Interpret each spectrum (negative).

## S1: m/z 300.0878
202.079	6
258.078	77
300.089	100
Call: Ion C16H14NO5-, likely [M-H]- of C16H15NO5; structure open. Likely class: Benzene and substituted derivatives.
Peak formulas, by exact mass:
- 300.089 C16H14NO5- (precursor)
- 258.078 C14H12NO4-

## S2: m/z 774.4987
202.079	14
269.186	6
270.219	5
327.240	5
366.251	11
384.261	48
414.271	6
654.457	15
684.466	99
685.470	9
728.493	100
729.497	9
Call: Ion formula C36H68N7O11-; adduct and structure open.
Peak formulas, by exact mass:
- 728.493 C35H66N7O9-
- 684.466 C33H62N7O8-
- 327.240 C16H31N4O3-
- 270.219 C14H28N3O2-
- 269.186 C14H25N2O3-

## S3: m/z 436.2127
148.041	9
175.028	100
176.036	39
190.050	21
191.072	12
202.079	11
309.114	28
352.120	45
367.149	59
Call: Ion C26H30NO5-, likely [M-H]- of C26H31NO5; structure open.
Peak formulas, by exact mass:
- 352.120 C20H18NO5-
- 309.114 C19H17O4-
- 191.072 C11H11O3-
- 190.050 C10H8NO3-
- 176.036 C9H6NO3-
- 175.028 C9H5NO3-•
- 148.041 C8H6NO2-

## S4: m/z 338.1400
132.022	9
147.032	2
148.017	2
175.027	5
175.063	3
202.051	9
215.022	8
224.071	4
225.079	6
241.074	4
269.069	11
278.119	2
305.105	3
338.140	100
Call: Ion formula C20H20NO4-; adduct and structure open.
Peak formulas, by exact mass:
- 338.140 C20H20NO4- (precursor)
- 305.105 C19H15NO3-•
- 278.119 C18H16NO2-
- 269.069 C15H11NO4-•
- 241.074 C14H11NO3-•
- 225.079 C14H11NO2-•
- 224.071 C14H10NO2-
- 202.051 C11H8NO3-
- 175.063 C10H9NO2-•
- 175.027 C9H5NO3-•
- 147.032 C8H5NO2-•

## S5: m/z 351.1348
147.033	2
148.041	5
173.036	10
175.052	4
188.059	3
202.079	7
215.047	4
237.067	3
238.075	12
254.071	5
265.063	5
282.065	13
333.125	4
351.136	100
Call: Ion C20H19N2O4-, likely [M-H]- of C20H20N2O4; structure open.
Peak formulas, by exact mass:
- 351.136 C20H19N2O4- (precursor)
- 333.125 C20H17N2O3-
- 282.065 C15H10N2O4-•
- 265.063 C15H9N2O3-
- 254.071 C14H10N2O3-•
- 238.075 C14H10N2O2-•
- 237.067 C14H9N2O2-
- 215.047 C11H7N2O3-
- 188.059 C10H8N2O2-•
- 175.052 C9H7N2O2-
- 173.036 C9H5N2O2-
- 148.041 C8H6NO2-
- 147.033 C8H5NO2-•

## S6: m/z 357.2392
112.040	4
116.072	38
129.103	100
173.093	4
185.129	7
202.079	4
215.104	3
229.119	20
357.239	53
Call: Ion formula C18H33N2O5-; adduct and structure open. Likely class: Carboxylic acids and derivatives.
Peak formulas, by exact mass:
- 357.239 C18H33N2O5- (precursor)
- 229.119 C10H17N2O4-
- 185.129 C9H17N2O2-
- 173.093 C7H13N2O3-
- 129.103 C6H13N2O-
- 116.072 C5H10NO2-

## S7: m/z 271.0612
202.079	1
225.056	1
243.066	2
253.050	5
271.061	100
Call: Ion formula C15H11O5-; adduct and structure open.
Peak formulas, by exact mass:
- 271.061 C15H11O5- (precursor)
- 253.050 C15H9O4-
- 243.066 C14H11O4-
- 225.056 C14H9O3-

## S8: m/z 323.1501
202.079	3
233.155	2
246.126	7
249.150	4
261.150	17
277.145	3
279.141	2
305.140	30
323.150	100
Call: Ion formula C17H23O6-; adduct and structure open.
Peak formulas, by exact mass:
- 323.150 C17H23O6- (precursor)
- 305.140 C17H21O5-
- 277.145 C16H21O4-
- 261.150 C16H21O3-
- 249.150 C15H21O3-
- 246.126 C15H18O3-•
- 233.155 C15H21O2-

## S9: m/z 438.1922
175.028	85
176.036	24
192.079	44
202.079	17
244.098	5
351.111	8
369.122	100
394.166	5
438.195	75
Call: Ion C25H28NO6-, likely [M-H]- of C25H29NO6; structure open.
Peak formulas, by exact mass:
- 438.195 C25H28NO6- (precursor)
- 394.166 C23H24NO5-
- 369.122 C20H19NO6-•
- 244.098 C14H14NO3-
- 192.079 C11H12O3-•
- 176.036 C9H6NO3-
- 175.028 C9H5NO3-•

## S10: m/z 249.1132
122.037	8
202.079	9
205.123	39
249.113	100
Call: Ion C14H17O4-, likely [M-H]- of C14H18O4; structure open.
Peak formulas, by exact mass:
- 249.113 C14H17O4- (precursor)
- 205.123 C13H17O2-
- 122.037 C7H6O2-•

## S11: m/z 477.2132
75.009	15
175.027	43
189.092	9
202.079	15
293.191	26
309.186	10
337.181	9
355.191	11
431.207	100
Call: Ion formula C25H33O9-; adduct and structure open.
Peak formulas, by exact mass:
- 431.207 C24H31O7-
- 355.191 C22H27O4-
- 337.181 C22H25O3-
- 309.186 C21H25O2-
- 293.191 C21H25O-
- 189.092 C12H13O2-
- 75.009 C2H3O3-

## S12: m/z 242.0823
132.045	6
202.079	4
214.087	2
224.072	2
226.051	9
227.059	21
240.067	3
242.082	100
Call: Ion formula C14H12NO3-; adduct and structure open.
Peak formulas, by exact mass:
- 242.082 C14H12NO3- (precursor)
- 227.059 C13H9NO3-•
- 226.051 C13H8NO3-
- 224.072 C14H10NO2-
- 214.087 C13H12NO2-
- 132.045 C8H6NO-
